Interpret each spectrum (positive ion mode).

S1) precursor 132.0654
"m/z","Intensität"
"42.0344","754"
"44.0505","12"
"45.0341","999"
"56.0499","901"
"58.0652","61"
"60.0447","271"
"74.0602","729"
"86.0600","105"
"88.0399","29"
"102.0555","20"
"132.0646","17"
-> C5H10NO3+; most likely C5H9NO3 as [M+H]+. No structure assigned. tR 837 s.
Chance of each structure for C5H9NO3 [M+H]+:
- 3-(2-hydroxyethyl)-1,3-oxazolidin-5-one, O=C1CN(CCO)CO1: 0.08
- 2-(1,3-oxazolidin-3-yl)acetic acid, O=C(O)CN1CCOC1: 0.08
- not listed: 0.84
Peak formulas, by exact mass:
- 42.0344: C2H4N+ (loss of C3H6O3)
- 45.0341: C2H5O+ (loss of C3H5NO2)
- 56.0499: C3H6N+ (loss of C2H4O3)
- 58.0652: C3H8N+ (loss of C2H2O3)
- 60.0447: C2H6NO+ (loss of C3H4O2)
- 74.0602: C3H8NO+ (loss of C2H2O2)
- 86.0600: C4H8NO+ (loss of CH2O2)
- 132.0646: precursor

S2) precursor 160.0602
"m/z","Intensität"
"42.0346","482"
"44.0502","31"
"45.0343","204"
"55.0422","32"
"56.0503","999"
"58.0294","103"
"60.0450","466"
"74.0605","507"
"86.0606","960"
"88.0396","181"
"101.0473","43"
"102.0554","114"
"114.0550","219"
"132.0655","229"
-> Ion formula C6H10NO4+; adduct and structure open. Class: Carboxylic acids and derivatives. tR 844 s.
Peak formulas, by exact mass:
- 42.0346: C2H4N+
- 45.0343: C2H5O+
- 56.0503: C3H6N+
- 58.0294: C2H4NO+
- 60.0450: C2H6NO+
- 74.0605: C3H8NO+ (loss of C3H2O3)
- 86.0606: C4H8NO+ (loss of C2H2O3)
- 88.0396: C3H6NO2+ (loss of C3H4O2)
- 102.0554: C4H8NO2+ (loss of C2H2O2)
- 114.0550: C5H8NO2+ (loss of CH2O2)
- 132.0655: C5H10NO3+ (loss of CO)

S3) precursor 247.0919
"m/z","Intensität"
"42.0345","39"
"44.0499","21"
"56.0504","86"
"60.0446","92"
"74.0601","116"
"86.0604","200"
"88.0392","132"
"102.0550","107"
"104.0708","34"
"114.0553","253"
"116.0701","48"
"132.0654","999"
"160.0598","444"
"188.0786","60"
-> Ion formula C9H15N2O6+; adduct and structure open. Class: Carboxylic acids and derivatives. tR 847 s.
Chance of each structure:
- O=C(O)CN(CO)CCN(CC(=O)O)CC(=O)O as [M+H-H2O]+: 0.17
- C=[N+](CCN(CC(=O)O)CC(=O)O)CC(=O)O as [M]+: 0.06
- not listed: 0.77
Peak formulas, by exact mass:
- 56.0504: C3H6N+
- 60.0446: C2H6NO+
- 74.0601: C3H8NO+
- 86.0604: C4H8NO+
- 88.0392: C3H6NO2+
- 102.0550: C4H8NO2+
- 114.0553: C5H8NO2+
- 116.0701: C5H10NO2+
- 132.0654: C5H10NO3+
- 160.0598: C6H10NO4+ (loss of C3H5NO2)

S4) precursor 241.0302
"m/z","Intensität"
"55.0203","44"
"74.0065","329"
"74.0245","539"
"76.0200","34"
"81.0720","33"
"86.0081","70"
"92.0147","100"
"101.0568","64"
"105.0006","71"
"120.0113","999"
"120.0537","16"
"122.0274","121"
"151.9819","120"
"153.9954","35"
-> Neutral formula C6H12N2O4S2 ([M+H]+); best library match Cystine, SMILES NC(CSSCC(N)C(=O)O)C(=O)O. Class: Carboxylic acids and derivatives. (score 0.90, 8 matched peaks). tR 851 s.
Peak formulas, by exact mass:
- 74.0065: C2H4NS+
- 74.0245: C2H4NO2+
- 105.0006: C3H5O2S+
- 120.0113: C3H6NO2S+
- 122.0274: C3H8NO2S+

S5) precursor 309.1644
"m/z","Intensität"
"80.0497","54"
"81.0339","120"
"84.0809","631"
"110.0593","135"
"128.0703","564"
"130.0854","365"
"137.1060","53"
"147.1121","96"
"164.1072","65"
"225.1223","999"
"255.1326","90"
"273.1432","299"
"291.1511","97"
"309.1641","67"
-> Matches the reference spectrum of fructosyl-lysine. Formula C12H24N2O7, ion [M+H]+, structure OC(C(O)CO)C(O)C(=O)CNCCCCC(N)C(=O)O. Belongs to Organic acids and derivatives / Carboxylic acids and derivatives. tR 855 s.
Peak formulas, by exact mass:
- 80.0497: C5H6N+
- 81.0339: C5H5O+
- 84.0809: C5H10N+
- 110.0593: C6H8NO+
- 128.0703: C6H10NO2+
- 130.0854: C6H12NO2+ (piece *CCCCC(N)C(=O)O)
- 147.1121: C6H15N2O2+ (piece *NCCCCC(N)C(=O)O)
- 164.1072: C10H14NO+
- 225.1223: C11H17N2O3+ (loss of CH8O4)
- 255.1326: C12H19N2O4+ (loss of 3 H2O)
- 273.1432: C12H21N2O5+ (loss of 2 H2O)
- 309.1641: precursor

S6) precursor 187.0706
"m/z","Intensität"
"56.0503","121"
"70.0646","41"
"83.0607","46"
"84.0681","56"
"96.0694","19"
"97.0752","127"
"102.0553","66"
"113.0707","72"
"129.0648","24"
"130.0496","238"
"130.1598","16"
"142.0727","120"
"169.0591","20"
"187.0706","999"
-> Ion formula C7H11N2O4+; adduct and structure open. Class: Carboxylic acids and derivatives. tR 858 s.
Peak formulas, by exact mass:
- 56.0503: C3H6N+
- 70.0646: C4H8N+
- 83.0607: C4H7N2+
- 97.0752: C5H9N2+ (loss of C2H2O4)
- 102.0553: C4H8NO2+ (loss of C3H3NO2)
- 113.0707: C5H9N2O+ (loss of C2H2O3)
- 129.0648: C5H9N2O2+ (loss of C2H2O2)
- 130.0496: C5H8NO3+ (loss of C2H3NO)
- 187.0706: precursor

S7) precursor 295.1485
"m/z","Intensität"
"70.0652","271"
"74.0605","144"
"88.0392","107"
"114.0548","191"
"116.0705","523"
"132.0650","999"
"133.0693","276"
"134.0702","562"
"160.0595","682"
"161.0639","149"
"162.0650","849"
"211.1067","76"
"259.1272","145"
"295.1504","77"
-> C11H23N2O7+; most likely C11H22N2O7 as [M+H]+. No structure assigned. Class: Carboxylic acids and derivatives. tR 859 s.
Peak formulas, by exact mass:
- 70.0652: C4H8N+
- 74.0605: C3H8NO+
- 88.0392: C3H6NO2+
- 114.0548: C5H8NO2+
- 116.0705: C5H10NO2+
- 132.0650: C5H10NO3+
- 160.0595: C6H10NO4+
- 211.1067: C10H15N2O3+ (loss of CH8O4)
- 259.1272: C11H19N2O5+ (loss of 2 H2O)
- 295.1504: precursor

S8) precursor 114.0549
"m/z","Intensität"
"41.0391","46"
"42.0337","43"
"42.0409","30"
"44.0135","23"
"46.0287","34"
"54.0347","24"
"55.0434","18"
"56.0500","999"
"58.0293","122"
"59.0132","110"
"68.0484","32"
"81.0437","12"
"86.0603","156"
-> Ion formula C5H8NO2+; adduct and structure open. Possibly formed in the source. tR 872 s.
Peak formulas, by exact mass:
- 41.0391: C3H5+ (loss of C2H3NO2)
- 42.0337: C2H4N+ (loss of C3H4O2)
- 56.0500: C3H6N+ (loss of C2H2O2)
- 58.0293: C2H4NO+ (loss of C3H4O)
- 59.0132: C2H3O2+ (loss of C3H5N)
- 86.0603: C4H8NO+ (loss of CO)

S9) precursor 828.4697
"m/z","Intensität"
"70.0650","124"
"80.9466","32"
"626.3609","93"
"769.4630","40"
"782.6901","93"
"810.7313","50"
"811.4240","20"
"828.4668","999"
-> Not annotated. tR 902 s.

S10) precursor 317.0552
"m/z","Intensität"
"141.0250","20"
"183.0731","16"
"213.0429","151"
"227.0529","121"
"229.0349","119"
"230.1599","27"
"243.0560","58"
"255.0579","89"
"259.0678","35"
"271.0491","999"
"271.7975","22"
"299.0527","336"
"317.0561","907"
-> Unknown. tR 912 s.

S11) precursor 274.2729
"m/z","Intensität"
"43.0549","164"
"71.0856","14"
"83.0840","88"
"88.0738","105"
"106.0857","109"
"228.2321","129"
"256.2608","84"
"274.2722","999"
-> C16H36NO2+; most likely C16H35NO2 as [M+H]+. No structure assigned. tR 991 s.
Chance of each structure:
- Lauryldiethanolamine, CCCCCCCCCCCCN(CCO)CCO as [M+H]+: 0.46
- Palmitic acid, CCCCCCCCCCCCCCCC(=O)O as [M+NH4]+: 0.17
- not listed: 0.37
Peak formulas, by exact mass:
- 43.0549: C3H7+
- 71.0856: C5H11+
- 106.0857: C4H12NO2+
- 228.2321: C14H30NO+ (loss of C2H6O)
- 274.2722: precursor

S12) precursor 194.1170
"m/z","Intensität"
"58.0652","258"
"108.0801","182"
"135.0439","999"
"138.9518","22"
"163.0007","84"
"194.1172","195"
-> C11H16NO2+; most likely C11H15NO2 as [M+H]+. No structure assigned. tR 1000 s.
Chance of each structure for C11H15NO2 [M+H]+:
- 1,3-Benzodioxolylbutanamine, CCC(N)Cc1ccc2c(c1)OCO2: 0.12
- 3-[[ethyl(methyl)amino]methyl]benzoic acid, CCN(C)Cc1cccc(C(=O)O)c1: 0.03
- CNC(C)Cc1cccc(C(=O)O)c1 (in silico): 0.03
- not listed: 0.82
Peak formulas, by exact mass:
- 58.0652: C3H8N+
- 108.0801: C7H10N+ (loss of C4H6O2)
- 135.0439: C8H7O2+ (loss of C3H9N)
- 194.1172: precursor

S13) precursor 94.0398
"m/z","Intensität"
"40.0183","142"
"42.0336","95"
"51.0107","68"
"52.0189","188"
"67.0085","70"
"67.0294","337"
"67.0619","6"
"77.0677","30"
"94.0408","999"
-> C4H4N3+; most likely C4H3N3 as [M+H]+. No structure assigned. tR 1097 s.
Chance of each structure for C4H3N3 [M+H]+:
- 1H-imidazole-5-carbonitrile, N#Cc1cnc[nH]1: 0.08
- 2-(aminomethylidene)propanedinitrile, N#CC(C#N)=CN: 0.07
- not listed: 0.85
Peak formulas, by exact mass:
- 40.0183: C2H2N+ (loss of C2H2N2)
- 51.0107: C3HN+•
- 52.0189: C3H2N+ (loss of CH2N2)
- 67.0294: C3H3N2+ (loss of HCN)
- 94.0408: precursor

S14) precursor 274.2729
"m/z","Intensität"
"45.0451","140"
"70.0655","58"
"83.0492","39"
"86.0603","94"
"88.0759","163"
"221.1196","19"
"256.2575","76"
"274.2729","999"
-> Ion formula C16H36NO2+; adduct and structure open. tR 1114 s.
Chance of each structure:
- Palmitic acid, CCCCCCCCCCCCCCCC(=O)O as [M+NH4]+: 0.30
- Lauryldiethanolamine, CCCCCCCCCCCCN(CCO)CCO as [M+H]+: 0.30
- not listed: 0.40
Peak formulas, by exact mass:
- 70.0655: C4H8N+
- 83.0492: C5H7O+
- 86.0603: C4H8NO+
- 88.0759: C4H10NO+
- 274.2729: precursor

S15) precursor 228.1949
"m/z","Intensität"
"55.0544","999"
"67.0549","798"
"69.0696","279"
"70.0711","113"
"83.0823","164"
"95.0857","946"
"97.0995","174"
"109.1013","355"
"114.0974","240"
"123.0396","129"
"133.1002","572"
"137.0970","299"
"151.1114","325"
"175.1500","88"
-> Ion formula C13H26NO2+; adduct and structure open. tR 1123 s.
Peak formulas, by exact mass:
- 55.0544: C4H7+
- 67.0549: C5H7+
- 69.0696: C5H9+
- 95.0857: C7H11+
- 109.1013: C8H13+
- 133.1002: C10H13+ (loss of C3H13NO2)
- 151.1114: C10H15O+ (loss of C3H11NO)

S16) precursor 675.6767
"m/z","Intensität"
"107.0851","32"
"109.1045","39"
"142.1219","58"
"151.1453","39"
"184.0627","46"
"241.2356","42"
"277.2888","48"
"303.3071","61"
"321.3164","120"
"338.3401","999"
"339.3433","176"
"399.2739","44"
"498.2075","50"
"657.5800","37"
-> Ion formula C44H87N2O2+; adduct and structure open. Class: Fatty Acyls. tR 1131 s.
Peak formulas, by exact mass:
- 142.1219: C8H16NO+
- 277.2888: C20H37+
- 321.3164: C22H41O+
- 338.3401: C22H44NO+

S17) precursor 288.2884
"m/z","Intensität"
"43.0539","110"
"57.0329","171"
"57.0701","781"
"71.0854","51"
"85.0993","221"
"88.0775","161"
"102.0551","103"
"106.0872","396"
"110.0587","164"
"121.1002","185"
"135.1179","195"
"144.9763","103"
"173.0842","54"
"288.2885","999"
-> Ion formula C17H38NO2+; adduct and structure open. tR 1135 s.
Peak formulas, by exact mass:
- 43.0539: C3H7+
- 57.0329: C3H5O+
- 57.0701: C4H9+
- 71.0854: C5H11+
- 121.1002: C9H13+
- 135.1179: C10H15+
- 288.2885: precursor

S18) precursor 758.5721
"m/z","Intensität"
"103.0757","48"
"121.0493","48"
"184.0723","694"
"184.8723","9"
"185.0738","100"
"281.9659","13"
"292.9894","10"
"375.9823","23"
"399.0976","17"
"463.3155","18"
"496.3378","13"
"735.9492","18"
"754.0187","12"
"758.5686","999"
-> PC 34:2, C42H80NO8P, [M+H]+; phosphatidylcholine by its class-specific fragments. tR 1139 s.
Peak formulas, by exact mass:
- 103.0757: C5H11O2+
- 121.0493: C4H9O4+
- 184.0723: C5H15NO4P+
- 758.5686: precursor

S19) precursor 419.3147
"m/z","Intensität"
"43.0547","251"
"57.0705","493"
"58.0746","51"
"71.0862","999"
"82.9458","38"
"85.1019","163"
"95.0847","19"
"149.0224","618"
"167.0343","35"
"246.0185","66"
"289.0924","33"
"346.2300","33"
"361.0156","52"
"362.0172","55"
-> C26H43O4+; most likely C26H42O4 as [M+H]+. No structure assigned. Class: Benzene and substituted derivatives. tR 1180 s.
Chance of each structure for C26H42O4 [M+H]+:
- Diisononyl phthalate, CC(C)CCCCCCOC(=O)c1ccccc1C(=O)OCCCCCCC(C)C: 0.30
- Bis(3,5,5-trimethylhexyl) phthalate, CC(CCOC(=O)c1ccccc1C(=O)OCCC(C)CC(C)(C)C)CC(C)(C)C: 0.08
- not listed: 0.62
Peak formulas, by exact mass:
- 43.0547: C3H7+
- 57.0705: C4H9+
- 71.0862: C5H11+
- 85.1019: C6H13+
- 149.0224: C8H5O3+

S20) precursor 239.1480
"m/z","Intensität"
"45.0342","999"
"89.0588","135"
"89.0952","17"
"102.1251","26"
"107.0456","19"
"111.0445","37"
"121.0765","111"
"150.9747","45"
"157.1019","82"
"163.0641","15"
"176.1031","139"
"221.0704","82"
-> C10H23O6+; most likely C10H22O6 as [M+H]+. No structure assigned. Class: Organooxygen compounds. tR 1185 s.
Chance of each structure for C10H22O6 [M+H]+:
- pentaethylene glycol, OCCOCCOCCOCCOCCO: 0.21
- not listed: 0.79
Peak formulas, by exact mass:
- 45.0342: C2H5O+
- 89.0588: C4H9O2+

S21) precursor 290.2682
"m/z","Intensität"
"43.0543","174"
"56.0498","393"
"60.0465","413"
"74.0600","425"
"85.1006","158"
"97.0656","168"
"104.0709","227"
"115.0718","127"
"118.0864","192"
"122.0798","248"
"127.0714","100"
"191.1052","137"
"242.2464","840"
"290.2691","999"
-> Ion formula C16H36NO3+; adduct and structure open. tR 1223 s.
Peak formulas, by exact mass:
- 43.0543: C3H7+
- 56.0498: C3H6N+
- 74.0600: C3H8NO+
- 85.1006: C6H13+
- 97.0656: C6H9O+
- 104.0709: C4H10NO2+
- 118.0864: C5H12NO2+
- 242.2464: C15H32NO+ (loss of CH4O2)
- 290.2691: precursor

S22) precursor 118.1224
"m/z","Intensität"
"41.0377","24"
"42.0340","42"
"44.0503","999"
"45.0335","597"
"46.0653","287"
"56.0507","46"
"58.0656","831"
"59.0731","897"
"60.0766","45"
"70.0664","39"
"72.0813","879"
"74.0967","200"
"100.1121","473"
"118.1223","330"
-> [M+H]+ of N,N-Diethylethanolamine (C6H15NO); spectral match. CCN(CC)CCO. Belongs to Organic nitrogen compounds / Organonitrogen compounds. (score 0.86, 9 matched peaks). tR 1231 s.
Peak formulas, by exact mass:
- 44.0503: C2H6N+ (loss of C4H10O)
- 45.0335: C2H5O+ (loss of C4H11N)
- 46.0653: C2H8N+ (loss of C4H8O)
- 58.0656: C3H8N+ (loss of C3H8O)
- 72.0813: C4H10N+ (loss of C2H6O)
- 74.0967: C4H12N+ (loss of C2H4O)
- 100.1121: C6H14N+ (loss of H2O)
- 118.1223: precursor

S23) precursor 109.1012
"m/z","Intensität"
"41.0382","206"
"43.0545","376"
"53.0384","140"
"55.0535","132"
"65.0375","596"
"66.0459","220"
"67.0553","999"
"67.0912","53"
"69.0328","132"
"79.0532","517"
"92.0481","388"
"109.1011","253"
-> Ion formula C8H13+; adduct and structure open. tR 1268 s.
Peak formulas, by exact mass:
- 41.0382: C3H5+ (loss of C5H8)
- 43.0545: C3H7+ (loss of C5H6)
- 53.0384: C4H5+ (loss of C4H8)
- 55.0535: C4H7+ (loss of C4H6)
- 65.0375: C5H5+ (loss of C3H8)
- 67.0553: C5H7+ (loss of C3H6)
- 79.0532: C6H7+ (loss of C2H6)
- 109.1011: precursor

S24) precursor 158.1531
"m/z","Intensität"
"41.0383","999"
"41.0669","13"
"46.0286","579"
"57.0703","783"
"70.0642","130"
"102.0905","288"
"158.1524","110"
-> C9H20NO+; most likely C9H19NO as [M+H]+. No structure assigned. Class: Carboxylic acids and derivatives. tR 1272 s.
Peak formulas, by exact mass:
- 41.0383: C3H5+
- 46.0286: CH4NO+
- 57.0703: C4H9+
- 70.0642: C4H8N+ (loss of C5H12O)
- 102.0905: C5H12NO+ (loss of C4H8)
- 158.1524: precursor

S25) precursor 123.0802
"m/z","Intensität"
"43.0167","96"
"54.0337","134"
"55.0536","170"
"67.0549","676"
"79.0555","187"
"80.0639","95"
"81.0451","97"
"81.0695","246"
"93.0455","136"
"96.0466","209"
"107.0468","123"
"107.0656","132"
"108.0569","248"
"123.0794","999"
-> Ion formula C8H11O+; adduct and structure open. tR 1294 s.
Peak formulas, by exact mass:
- 43.0167: C2H3O+ (loss of C6H8)
- 55.0536: C4H7+ (loss of C4H4O)
- 67.0549: C5H7+ (loss of C3H4O)
- 81.0695: C6H9+ (loss of C2H2O)
- 108.0569: C7H8O+•
- 123.0794: precursor

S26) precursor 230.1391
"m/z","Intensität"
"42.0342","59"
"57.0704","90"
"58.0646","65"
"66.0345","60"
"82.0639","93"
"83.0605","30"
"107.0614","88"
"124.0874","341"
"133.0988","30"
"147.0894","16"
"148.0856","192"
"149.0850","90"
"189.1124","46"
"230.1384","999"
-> Ion formula C12H16N5+; adduct and structure open. Class: Diazines. tR 1303 s.
Peak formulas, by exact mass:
- 42.0342: C2H4N+
- 57.0704: C4H9+
- 58.0646: C3H8N+
- 66.0345: C4H4N+
- 83.0605: C4H7N2+
- 107.0614: C6H7N2+
- 124.0874: C6H10N3+
- 189.1124: C10H13N4+ (loss of C2H3N)
- 230.1384: precursor

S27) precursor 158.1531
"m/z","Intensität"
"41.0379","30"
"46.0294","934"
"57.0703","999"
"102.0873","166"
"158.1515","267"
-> C9H20NO+; most likely C9H19NO as [M+H]+. No structure assigned. Class: Carboxylic acids and derivatives. tR 1309 s.
Peak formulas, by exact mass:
- 46.0294: CH4NO+
- 57.0703: C4H9+

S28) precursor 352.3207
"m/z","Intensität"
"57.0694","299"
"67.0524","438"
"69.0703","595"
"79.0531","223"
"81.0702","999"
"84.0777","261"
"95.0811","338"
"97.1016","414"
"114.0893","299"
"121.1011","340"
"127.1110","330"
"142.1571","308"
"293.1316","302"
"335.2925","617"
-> Ion formula C22H42NO2+; adduct and structure open. tR 1315 s.
Peak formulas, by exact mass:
- 57.0694: C4H9+
- 69.0703: C5H9+
- 79.0531: C6H7+
- 81.0702: C6H9+
- 97.1016: C7H13+
- 121.1011: C9H13+
- 127.1110: C8H15O+
- 335.2925: C22H39O2+ (loss of NH3)

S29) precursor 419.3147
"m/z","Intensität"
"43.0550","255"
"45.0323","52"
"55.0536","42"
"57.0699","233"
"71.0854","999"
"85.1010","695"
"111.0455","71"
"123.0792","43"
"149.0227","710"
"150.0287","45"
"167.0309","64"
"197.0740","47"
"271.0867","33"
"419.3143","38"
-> C26H43O4+; most likely C26H42O4 as [M+H]+. No structure assigned. Class: Benzene and substituted derivatives. tR 1317 s.
Chance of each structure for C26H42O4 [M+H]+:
- Diisononyl phthalate, CC(C)CCCCCCOC(=O)c1ccccc1C(=O)OCCCCCCC(C)C: 0.30
- Bis(3,5,5-trimethylhexyl) phthalate, CC(CCOC(=O)c1ccccc1C(=O)OCCC(C)CC(C)(C)C)CC(C)(C)C: 0.08
- not listed: 0.62
Peak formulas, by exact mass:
- 43.0550: C3H7+
- 55.0536: C4H7+
- 57.0699: C4H9+
- 71.0854: C5H11+
- 85.1010: C6H13+
- 149.0227: C8H5O3+
- 419.3143: precursor

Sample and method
Organism: Homo sapiens
Acquired on: 6545 Q-TOF LC/MS
Dataset: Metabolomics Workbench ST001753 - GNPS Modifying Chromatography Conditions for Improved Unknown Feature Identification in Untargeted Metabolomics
